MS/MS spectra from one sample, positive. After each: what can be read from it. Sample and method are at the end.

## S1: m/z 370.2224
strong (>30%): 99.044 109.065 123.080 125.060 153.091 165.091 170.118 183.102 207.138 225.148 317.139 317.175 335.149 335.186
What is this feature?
The ion is C19H32NO6+. Elutes at 395 s.
Peaks:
  m/z 335.186 C19H27O5+ (H2O + NH3 lost)
  m/z 317.175 C19H25O4+ (2 H2O + NH3 lost)
  m/z 225.148 C13H21O3+
  m/z 207.138 C13H19O2+
  m/z 183.102 C10H15O3+
  m/z 170.118 C9H16NO2+
  m/z 165.091 C10H13O2+
  m/z 153.091 C9H13O2+
  m/z 125.060 C7H9O2+
  m/z 109.065 C7H9O+
  m/z 99.044 C5H7O2+

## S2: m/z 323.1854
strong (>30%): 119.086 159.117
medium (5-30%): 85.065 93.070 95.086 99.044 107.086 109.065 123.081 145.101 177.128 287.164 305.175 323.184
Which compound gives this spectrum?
The ion is C18H27O5+. Elutes at 396 s.
Peaks:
  m/z 323.184 precursor
  m/z 305.175 C18H25O4+ (H2O lost)
  m/z 287.164 C18H23O3+ (2 H2O lost)
  m/z 177.128 C12H17O+
  m/z 159.117 C12H15+
  m/z 145.101 C11H13+
  m/z 119.086 C9H11+
  m/z 109.065 C7H9O+
  m/z 107.086 C8H11+
  m/z 99.044 C5H7O2+
  m/z 95.086 C7H11+
  m/z 93.070 C7H9+
  m/z 85.065 C5H9O+

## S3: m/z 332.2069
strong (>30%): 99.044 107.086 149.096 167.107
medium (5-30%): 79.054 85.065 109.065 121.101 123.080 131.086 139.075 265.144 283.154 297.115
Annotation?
C16H30NO6+; most likely C16H26O6 as [M+NH4]+. No structure assigned. Elutes at 396 s.
Peaks:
  m/z 283.154 C15H23O5+ (CH7NO lost)
  m/z 265.144 C15H21O4+ (CH9NO2 lost)
  m/z 167.107 C10H15O2+
  m/z 139.075 C8H11O2+
  m/z 131.086 C10H11+
  m/z 109.065 C7H9O+
  m/z 107.086 C8H11+
  m/z 99.044 C5H7O2+
  m/z 85.065 C5H9O+
  m/z 79.054 C6H7+

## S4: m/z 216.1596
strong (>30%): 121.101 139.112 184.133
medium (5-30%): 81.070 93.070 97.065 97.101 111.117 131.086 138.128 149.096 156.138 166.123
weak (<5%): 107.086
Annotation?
C11H22NO3+; most likely C11H21NO3 as [M+H]+. No structure assigned. Class: Fatty Acyls. Elutes at 397 s.
Peaks:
  m/z 184.133 C10H18NO2+ (CH4O lost)
  m/z 166.123 C10H16NO+ (CH6O2 lost)
  m/z 156.138 C9H18NO+ (C2H4O2 lost)
  m/z 139.112 C9H15O+ (C2H7NO2 lost)
  m/z 138.128 C9H16N+ (C2H6O3 lost)
  m/z 131.086 C10H11+ (CH11NO3 lost)
  m/z 111.117 C8H15+
  m/z 107.086 C8H11+
  m/z 97.101 C7H13+
  m/z 97.065 C6H9O+
  m/z 93.070 C7H9+
  m/z 81.070 C6H9+

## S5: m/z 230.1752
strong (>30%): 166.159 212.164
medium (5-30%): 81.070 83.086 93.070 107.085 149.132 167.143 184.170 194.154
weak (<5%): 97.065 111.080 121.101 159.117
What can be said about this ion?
C12H24NO3+; most likely C12H23NO3 as [M+H]+. No structure assigned. Elutes at 401 s.
Peaks:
  m/z 212.164 C12H22NO2+ (H2O lost)
  m/z 194.154 C12H20NO+ (2 H2O lost)
  m/z 184.170 C11H22NO+ (CH2O2 lost)
  m/z 167.143 C11H19O+ (CH5NO2 lost)
  m/z 166.159 C11H20N+ (CH2O2 + H2O lost)
  m/z 159.117 C12H15+ (H9NO3 lost)
  m/z 149.132 C11H17+ (CH7NO3 lost)
  m/z 107.085 C8H11+
  m/z 93.070 C7H9+
  m/z 83.086 C6H11+
  m/z 81.070 C6H9+
Structure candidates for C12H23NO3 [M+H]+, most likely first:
  12-amino-12-oxododecanoic acid, NC(=O)CCCCCCCCCCC(=O)O (in silico) (0.21)
  not listed (0.79)

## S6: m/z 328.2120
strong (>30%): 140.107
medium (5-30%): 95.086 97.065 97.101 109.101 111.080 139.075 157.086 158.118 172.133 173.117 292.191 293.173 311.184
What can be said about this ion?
The ion is C17H30NO5+. Elutes at 402 s.
Peaks:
  m/z 292.191 C17H26NO3+ (2 H2O lost)
  m/z 173.117 C9H17O3+
  m/z 172.133 C9H18NO2+
  m/z 158.118 C8H16NO2+
  m/z 157.086 C8H13O3+
  m/z 140.107 C8H14NO+
  m/z 139.075 C8H11O2+
  m/z 111.080 C7H11O+
  m/z 109.101 C8H13+
  m/z 97.101 C7H13+
  m/z 97.065 C6H9O+
  m/z 95.086 C7H11+

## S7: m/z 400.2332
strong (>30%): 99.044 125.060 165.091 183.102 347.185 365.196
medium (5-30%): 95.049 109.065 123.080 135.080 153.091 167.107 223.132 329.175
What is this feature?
C20H34NO7+; most likely C20H30O7 as [M+NH4]+. No structure assigned. Elutes at 402 s.
Peaks:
  m/z 365.196 C20H29O6+ (H2O + NH3 lost)
  m/z 347.185 C20H27O5+ (2 H2O + NH3 lost)
  m/z 329.175 C20H25O4+ (H9NO3 lost)
  m/z 223.132 C13H19O3+
  m/z 183.102 C10H15O3+
  m/z 167.107 C10H15O2+
  m/z 165.091 C10H13O2+
  m/z 153.091 C9H13O2+
  m/z 125.060 C7H9O2+
  m/z 109.065 C7H9O+
  m/z 99.044 C5H7O2+
  m/z 95.049 C6H7O+

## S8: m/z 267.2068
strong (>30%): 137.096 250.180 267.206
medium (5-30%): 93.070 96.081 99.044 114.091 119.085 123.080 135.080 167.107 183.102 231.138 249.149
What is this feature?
The ion is C15H27N2O2+. Elutes at 403 s.
Peaks:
  m/z 267.206 precursor
  m/z 250.180 C15H24NO2+ (NH3 lost)
  m/z 167.107 C10H15O2+
  m/z 137.096 C9H13O+
  m/z 119.085 C9H11+
  m/z 114.091 C6H12NO+
  m/z 99.044 C5H7O2+
  m/z 96.081 C6H10N+
  m/z 93.070 C7H9+

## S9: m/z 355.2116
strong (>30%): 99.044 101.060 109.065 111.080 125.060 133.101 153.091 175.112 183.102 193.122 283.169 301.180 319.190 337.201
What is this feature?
The ion is C19H31O6+. Elutes at 403 s.
Peaks:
  m/z 337.201 C19H29O5+ (H2O lost)
  m/z 319.190 C19H27O4+ (2 H2O lost)
  m/z 301.180 C19H25O3+ (3 H2O lost)
  m/z 283.169 C19H23O2+ (H8O4 lost)
  m/z 193.122 C12H17O2+
  m/z 183.102 C10H15O3+
  m/z 175.112 C12H15O+
  m/z 153.091 C9H13O2+
  m/z 133.101 C10H13+
  m/z 125.060 C7H9O2+
  m/z 111.080 C7H11O+
  m/z 109.065 C7H9O+
  m/z 101.060 C5H9O2+
  m/z 99.044 C5H7O2+

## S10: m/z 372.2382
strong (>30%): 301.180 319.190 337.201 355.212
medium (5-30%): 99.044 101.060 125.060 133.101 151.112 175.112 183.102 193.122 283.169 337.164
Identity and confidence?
C19H34NO6+; most likely C19H30O6 as [M+NH4]+. No structure assigned. Elutes at 404 s.
Peaks:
  m/z 355.212 C19H31O6+ (NH3 lost)
  m/z 337.201 C19H29O5+ (H2O + NH3 lost)
  m/z 319.190 C19H27O4+ (2 H2O + NH3 lost)
  m/z 301.180 C19H25O3+ (H9NO3 lost)
  m/z 283.169 C19H23O2+ (H11NO4 lost)
  m/z 193.122 C12H17O2+
  m/z 183.102 C10H15O3+
  m/z 175.112 C12H15O+
  m/z 151.112 C10H15O+
  m/z 133.101 C10H13+
  m/z 125.060 C7H9O2+
  m/z 101.060 C5H9O2+
  m/z 99.044 C5H7O2+

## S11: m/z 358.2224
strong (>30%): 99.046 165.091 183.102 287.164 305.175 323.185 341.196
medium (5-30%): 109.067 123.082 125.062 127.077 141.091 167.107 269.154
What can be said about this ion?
C18H32NO6+; most likely C18H28O6 as [M+NH4]+. No structure assigned. Elutes at 404 s.
Peaks:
  m/z 341.196 C18H29O6+ (NH3 lost)
  m/z 323.185 C18H27O5+ (H2O + NH3 lost)
  m/z 305.175 C18H25O4+ (2 H2O + NH3 lost)
  m/z 287.164 C18H23O3+ (H9NO3 lost)
  m/z 269.154 C18H21O2+ (H11NO4 lost)
  m/z 183.102 C10H15O3+
  m/z 167.107 C10H15O2+
  m/z 165.091 C10H13O2+
  m/z 141.091 C8H13O2+

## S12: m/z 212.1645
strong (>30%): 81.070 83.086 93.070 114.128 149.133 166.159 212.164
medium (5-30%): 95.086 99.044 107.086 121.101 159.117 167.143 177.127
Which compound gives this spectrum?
The ion is C12H22NO2+. Elutes at 405 s.
Peaks:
  m/z 212.164 precursor
  m/z 177.127 C12H17O+ (H2O + NH3 lost)
  m/z 167.143 C11H19O+ (CH3NO lost)
  m/z 166.159 C11H20N+ (CH2O2 lost)
  m/z 159.117 C12H15+ (2 H2O + NH3 lost)
  m/z 149.133 C11H17+ (CH5NO2 lost)
  m/z 114.128 C7H16N+ (C5H6O2 lost)
  m/z 107.086 C8H11+
  m/z 99.044 C5H7O2+
  m/z 95.086 C7H11+
  m/z 93.070 C7H9+
  m/z 83.086 C6H11+
  m/z 81.070 C6H9+

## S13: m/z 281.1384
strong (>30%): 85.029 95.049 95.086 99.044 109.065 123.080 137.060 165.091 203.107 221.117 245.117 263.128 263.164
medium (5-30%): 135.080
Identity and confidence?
C15H21O5+; most likely C15H20O5 as [M+H]+. No structure assigned. Elutes at 405 s.
Peaks:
  m/z 263.128 C15H19O4+ (H2O lost)
  m/z 245.117 C15H17O3+ (2 H2O lost)
  m/z 221.117 C13H17O3+ (C2H4O2 lost)
  m/z 203.107 C13H15O2+ (C2H6O3 lost)
  m/z 165.091 C10H13O2+
  m/z 137.060 C8H9O2+
  m/z 109.065 C7H9O+
  m/z 99.044 C5H7O2+
  m/z 95.086 C7H11+
  m/z 95.049 C6H7O+
  m/z 85.029 C4H5O2+

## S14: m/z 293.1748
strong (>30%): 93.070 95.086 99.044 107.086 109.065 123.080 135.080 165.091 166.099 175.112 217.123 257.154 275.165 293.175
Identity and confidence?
The ion is C17H25O4+. Elutes at 405 s.
Peaks:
  m/z 293.175 precursor
  m/z 275.165 C17H23O3+ (H2O lost)
  m/z 257.154 C17H21O2+ (2 H2O lost)
  m/z 217.123 C14H17O2+ (C3H8O2 lost)
  m/z 175.112 C12H15O+
  m/z 166.099 C10H14O2+•
  m/z 165.091 C10H13O2+
  m/z 109.065 C7H9O+
  m/z 107.086 C8H11+
  m/z 99.044 C5H7O2+
  m/z 95.086 C7H11+
  m/z 93.070 C7H9+

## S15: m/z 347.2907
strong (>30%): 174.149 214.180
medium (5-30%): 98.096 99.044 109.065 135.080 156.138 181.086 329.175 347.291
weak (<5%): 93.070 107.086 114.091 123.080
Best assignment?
The ion is C18H39N2O4+. Elutes at 407 s.
Peaks:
  m/z 347.291 precursor
  m/z 214.180 C12H24NO2+
  m/z 181.086 C10H13O3+
  m/z 174.149 C9H20NO2+
  m/z 156.138 C9H18NO+
  m/z 114.091 C6H12NO+
  m/z 109.065 C7H9O+
  m/z 107.086 C8H11+
  m/z 99.044 C5H7O2+
  m/z 98.096 C6H12N+
  m/z 93.070 C7H9+

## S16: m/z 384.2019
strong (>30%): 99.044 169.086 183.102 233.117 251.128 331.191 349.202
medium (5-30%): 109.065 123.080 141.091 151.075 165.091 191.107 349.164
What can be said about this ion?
C19H30NO7+; most likely C19H26O7 as [M+NH4]+. No structure assigned. Elutes at 409 s.
Peaks:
  m/z 349.164 C19H25O6+ (H2O + NH3 lost)
  m/z 251.128 C14H19O4+
  m/z 233.117 C14H17O3+
  m/z 191.107 C12H15O2+
  m/z 183.102 C10H15O3+
  m/z 169.086 C9H13O3+
  m/z 165.091 C10H13O2+
  m/z 151.075 C9H11O2+
  m/z 141.091 C8H13O2+
  m/z 109.065 C7H9O+
  m/z 99.044 C5H7O2+

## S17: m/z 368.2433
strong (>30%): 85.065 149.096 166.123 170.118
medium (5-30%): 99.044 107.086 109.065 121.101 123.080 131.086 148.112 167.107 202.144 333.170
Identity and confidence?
The ion is C20H34NO5+. Elutes at 410 s.
Peaks:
  m/z 202.144 C10H20NO3+
  m/z 170.118 C9H16NO2+
  m/z 167.107 C10H15O2+
  m/z 166.123 C10H16NO+
  m/z 148.112 C10H14N+
  m/z 131.086 C10H11+
  m/z 109.065 C7H9O+
  m/z 107.086 C8H11+
  m/z 99.044 C5H7O2+
  m/z 85.065 C5H9O+

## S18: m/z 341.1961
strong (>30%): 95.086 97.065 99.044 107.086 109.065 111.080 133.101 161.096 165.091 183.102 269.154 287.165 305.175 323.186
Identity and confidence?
The ion is C18H29O6+. Elutes at 411 s.
Peaks:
  m/z 323.186 C18H27O5+ (H2O lost)
  m/z 305.175 C18H25O4+ (2 H2O lost)
  m/z 287.165 C18H23O3+ (3 H2O lost)
  m/z 269.154 C18H21O2+ (H8O4 lost)
  m/z 183.102 C10H15O3+
  m/z 165.091 C10H13O2+
  m/z 161.096 C11H13O+
  m/z 133.101 C10H13+
  m/z 111.080 C7H11O+
  m/z 109.065 C7H9O+
  m/z 107.086 C8H11+
  m/z 99.044 C5H7O2+
  m/z 97.065 C6H9O+
  m/z 95.086 C7H11+

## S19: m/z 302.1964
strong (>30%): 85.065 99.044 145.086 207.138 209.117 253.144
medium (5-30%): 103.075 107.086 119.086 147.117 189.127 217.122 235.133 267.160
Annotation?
The ion is C15H28NO5+. Elutes at 412 s.
Peaks:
  m/z 267.160 C15H23O4+ (H2O + NH3 lost)
  m/z 253.144 C14H21O4+ (CH7NO lost)
  m/z 235.133 C14H19O3+ (CH9NO2 lost)
  m/z 217.122 C14H17O2+ (CH11NO3 lost)
  m/z 209.117 C12H17O3+ (C3H11NO2 lost)
  m/z 207.138 C13H19O2+ (C2H9NO3 lost)
  m/z 189.127 C13H17O+
  m/z 147.117 C11H15+
  m/z 145.086 C7H13O3+
  m/z 119.086 C9H11+
  m/z 107.086 C8H11+
  m/z 103.075 C5H11O2+
  m/z 99.044 C5H7O2+
  m/z 85.065 C5H9O+

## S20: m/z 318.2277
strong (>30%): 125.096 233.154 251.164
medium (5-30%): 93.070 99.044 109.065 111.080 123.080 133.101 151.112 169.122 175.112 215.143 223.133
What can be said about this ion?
C16H32NO5+; most likely C16H28O5 as [M+NH4]+. No structure assigned. Elutes at 414 s.
Peaks:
  m/z 251.164 C15H23O3+ (CH9NO2 lost)
  m/z 233.154 C15H21O2+ (CH11NO3 lost)
  m/z 223.133 C13H19O3+ (C3H13NO2 lost)
  m/z 215.143 C15H19O+
  m/z 169.122 C10H17O2+
  m/z 151.112 C10H15O+
  m/z 133.101 C10H13+
  m/z 125.096 C8H13O+
  m/z 111.080 C7H11O+
  m/z 109.065 C7H9O+
  m/z 99.044 C5H7O2+
  m/z 93.070 C7H9+

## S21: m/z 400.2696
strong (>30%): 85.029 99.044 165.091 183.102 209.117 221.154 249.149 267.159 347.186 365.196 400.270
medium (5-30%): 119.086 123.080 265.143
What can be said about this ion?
C21H38NO6+; most likely C21H34O6 as [M+NH4]+. No structure assigned. Elutes at 415 s.
Peaks:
  m/z 400.270 precursor
  m/z 267.159 C15H23O4+
  m/z 221.154 C14H21O2+
  m/z 209.117 C12H17O3+
  m/z 183.102 C10H15O3+
  m/z 165.091 C10H13O2+
  m/z 119.086 C9H11+
  m/z 99.044 C5H7O2+
  m/z 85.029 C4H5O2+

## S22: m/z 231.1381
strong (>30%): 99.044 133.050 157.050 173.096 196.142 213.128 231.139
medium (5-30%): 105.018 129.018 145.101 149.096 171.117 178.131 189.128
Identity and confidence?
The ion is C15H19O2+. Elutes at 416 s.
Peaks:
  m/z 231.139 precursor
  m/z 213.128 C15H17O+ (H2O lost)
  m/z 189.128 C13H17O+ (C2H2O lost)
  m/z 173.096 C12H13O+ (C3H6O lost)
  m/z 171.117 C13H15+ (C2H4O2 lost)
  m/z 145.101 C11H13+ (C4H6O2 lost)
  m/z 99.044 C5H7O2+

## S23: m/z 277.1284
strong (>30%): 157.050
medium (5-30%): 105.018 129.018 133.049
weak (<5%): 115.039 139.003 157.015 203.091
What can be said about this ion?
[M+H]+, C12H20O7, CCOC(=O)CC(O)(CC(=O)OCC)C(=O)OCC, Triethyl citrate [level 2]. Elutes at 417 s.
Peaks:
  m/z 203.091 C9H15O5+ (C3H6O2 lost)
  m/z 157.050 C7H9O4+
  m/z 133.049 C5H9O4+
  m/z 129.018 C5H5O4+
  m/z 115.039 C5H7O3+
  m/z 105.018 C3H5O4+

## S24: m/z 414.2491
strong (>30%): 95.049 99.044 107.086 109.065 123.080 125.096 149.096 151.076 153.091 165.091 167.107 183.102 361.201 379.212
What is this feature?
C21H36NO7+; most likely C21H32O7 as [M+NH4]+. No structure assigned. Elutes at 422 s.
Peaks:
  m/z 379.212 C21H31O6+ (H2O + NH3 lost)
  m/z 361.201 C21H29O5+ (2 H2O + NH3 lost)
  m/z 183.102 C10H15O3+
  m/z 167.107 C10H15O2+
  m/z 165.091 C10H13O2+
  m/z 153.091 C9H13O2+
  m/z 151.076 C9H11O2+
  m/z 125.096 C8H13O+
  m/z 109.065 C7H9O+
  m/z 107.086 C8H11+
  m/z 99.044 C5H7O2+
  m/z 95.049 C6H7O+

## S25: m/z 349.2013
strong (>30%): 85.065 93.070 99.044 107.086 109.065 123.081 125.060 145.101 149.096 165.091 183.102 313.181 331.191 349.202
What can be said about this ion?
The ion is C20H29O5+. Elutes at 423 s.
Peaks:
  m/z 349.202 precursor
  m/z 331.191 C20H27O4+ (H2O lost)
  m/z 313.181 C20H25O3+ (2 H2O lost)
  m/z 183.102 C10H15O3+
  m/z 165.091 C10H13O2+
  m/z 145.101 C11H13+
  m/z 125.060 C7H9O2+
  m/z 109.065 C7H9O+
  m/z 107.086 C8H11+
  m/z 99.044 C5H7O2+
  m/z 93.070 C7H9+
  m/z 85.065 C5H9O+

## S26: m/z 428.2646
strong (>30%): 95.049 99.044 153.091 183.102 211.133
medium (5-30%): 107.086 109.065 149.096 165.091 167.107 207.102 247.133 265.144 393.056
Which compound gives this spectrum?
C22H38NO7+; most likely C22H34O7 as [M+NH4]+. No structure assigned. Elutes at 423 s.
Peaks:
  m/z 265.144 C15H21O4+
  m/z 211.133 C12H19O3+
  m/z 207.102 C12H15O3+
  m/z 183.102 C10H15O3+
  m/z 167.107 C10H15O2+
  m/z 165.091 C10H13O2+
  m/z 153.091 C9H13O2+
  m/z 109.065 C7H9O+
  m/z 107.086 C8H11+
  m/z 99.044 C5H7O2+
  m/z 95.049 C6H7O+

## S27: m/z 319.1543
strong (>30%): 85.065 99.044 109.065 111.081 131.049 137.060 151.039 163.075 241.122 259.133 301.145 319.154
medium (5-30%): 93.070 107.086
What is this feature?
The ion is C18H23O5+. Elutes at 425 s.
Peaks:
  m/z 319.154 precursor
  m/z 301.145 C18H21O4+ (H2O lost)
  m/z 259.133 C16H19O3+ (C2H4O2 lost)
  m/z 241.122 C16H17O2+ (C2H6O3 lost)
  m/z 163.075 C10H11O2+
  m/z 151.039 C8H7O3+
  m/z 137.060 C8H9O2+
  m/z 131.049 C9H7O+
  m/z 111.081 C7H11O+
  m/z 109.065 C7H9O+
  m/z 107.086 C8H11+
  m/z 99.044 C5H7O2+
  m/z 93.070 C7H9+
  m/z 85.065 C5H9O+

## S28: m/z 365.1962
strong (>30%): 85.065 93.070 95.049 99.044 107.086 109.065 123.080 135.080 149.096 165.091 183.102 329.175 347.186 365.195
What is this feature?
The ion is C20H29O6+. Elutes at 425 s.
Peaks:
  m/z 365.195 precursor
  m/z 347.186 C20H27O5+ (H2O lost)
  m/z 329.175 C20H25O4+ (2 H2O lost)
  m/z 183.102 C10H15O3+
  m/z 165.091 C10H13O2+
  m/z 109.065 C7H9O+
  m/z 107.086 C8H11+
  m/z 99.044 C5H7O2+
  m/z 95.049 C6H7O+
  m/z 93.070 C7H9+
  m/z 85.065 C5H9O+

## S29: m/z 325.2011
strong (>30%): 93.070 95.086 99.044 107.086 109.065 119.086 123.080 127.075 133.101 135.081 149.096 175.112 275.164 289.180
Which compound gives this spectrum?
The ion is C18H29O5+. Elutes at 425 s.
Peaks:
  m/z 289.180 C18H25O3+ (2 H2O lost)
  m/z 275.164 C17H23O3+ (CH6O2 lost)
  m/z 175.112 C12H15O+
  m/z 133.101 C10H13+
  m/z 127.075 C7H11O2+
  m/z 119.086 C9H11+
  m/z 109.065 C7H9O+
  m/z 107.086 C8H11+
  m/z 99.044 C5H7O2+
  m/z 95.086 C7H11+
  m/z 93.070 C7H9+

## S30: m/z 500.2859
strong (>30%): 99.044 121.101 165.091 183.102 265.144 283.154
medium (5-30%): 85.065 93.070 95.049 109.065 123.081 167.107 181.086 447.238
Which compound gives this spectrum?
C25H42NO9+; most likely C25H38O9 as [M+NH4]+. No structure assigned. Elutes at 427 s.
Peaks:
  m/z 447.238 C25H35O7+ (2 H2O + NH3 lost)
  m/z 283.154 C15H23O5+
  m/z 265.144 C15H21O4+
  m/z 183.102 C10H15O3+
  m/z 181.086 C10H13O3+
  m/z 167.107 C10H15O2+
  m/z 165.091 C10H13O2+
  m/z 109.065 C7H9O+
  m/z 99.044 C5H7O2+
  m/z 95.049 C6H7O+
  m/z 93.070 C7H9+
  m/z 85.065 C5H9O+

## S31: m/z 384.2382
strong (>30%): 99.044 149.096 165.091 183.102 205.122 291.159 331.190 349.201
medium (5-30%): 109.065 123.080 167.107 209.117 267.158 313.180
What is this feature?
C20H34NO6+; most likely C20H30O6 as [M+NH4]+. No structure assigned. Elutes at 428 s.
Peaks:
  m/z 349.201 C20H29O5+ (H2O + NH3 lost)
  m/z 331.190 C20H27O4+ (2 H2O + NH3 lost)
  m/z 313.180 C20H25O3+ (H9NO3 lost)
  m/z 291.159 C17H23O4+ (C3H11NO2 lost)
  m/z 267.158 C15H23O4+
  m/z 209.117 C12H17O3+
  m/z 205.122 C13H17O2+
  m/z 183.102 C10H15O3+
  m/z 167.107 C10H15O2+
  m/z 165.091 C10H13O2+
  m/z 109.065 C7H9O+
  m/z 99.044 C5H7O2+

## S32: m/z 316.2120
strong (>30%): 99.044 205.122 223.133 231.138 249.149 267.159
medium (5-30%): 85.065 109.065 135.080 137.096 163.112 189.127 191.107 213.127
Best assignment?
C16H30NO5+; most likely C16H26O5 as [M+NH4]+. No structure assigned. Elutes at 429 s.
Peaks:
  m/z 267.159 C15H23O4+ (CH7NO lost)
  m/z 249.149 C15H21O3+ (CH9NO2 lost)
  m/z 231.138 C15H19O2+ (CH11NO3 lost)
  m/z 223.133 C13H19O3+ (C3H11NO2 lost)
  m/z 213.127 C15H17O+
  m/z 205.122 C13H17O2+
  m/z 189.127 C13H17O+
  m/z 163.112 C11H15O+
  m/z 137.096 C9H13O+
  m/z 109.065 C7H9O+
  m/z 99.044 C5H7O2+
  m/z 85.065 C5H9O+

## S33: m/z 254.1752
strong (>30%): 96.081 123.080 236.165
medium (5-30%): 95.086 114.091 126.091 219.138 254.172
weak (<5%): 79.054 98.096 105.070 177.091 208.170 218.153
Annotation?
The ion is C14H24NO3+. Elutes at 429 s.
Peaks:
  m/z 254.172 precursor
  m/z 236.165 C14H22NO2+ (H2O lost)
  m/z 219.138 C14H19O2+ (H2O + NH3 lost)
  m/z 126.091 C7H12NO+
  m/z 114.091 C6H12NO+
  m/z 98.096 C6H12N+
  m/z 96.081 C6H10N+
  m/z 95.086 C7H11+

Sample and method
Source given for the study: environmental samples
Acquired on: Q Exactive
Study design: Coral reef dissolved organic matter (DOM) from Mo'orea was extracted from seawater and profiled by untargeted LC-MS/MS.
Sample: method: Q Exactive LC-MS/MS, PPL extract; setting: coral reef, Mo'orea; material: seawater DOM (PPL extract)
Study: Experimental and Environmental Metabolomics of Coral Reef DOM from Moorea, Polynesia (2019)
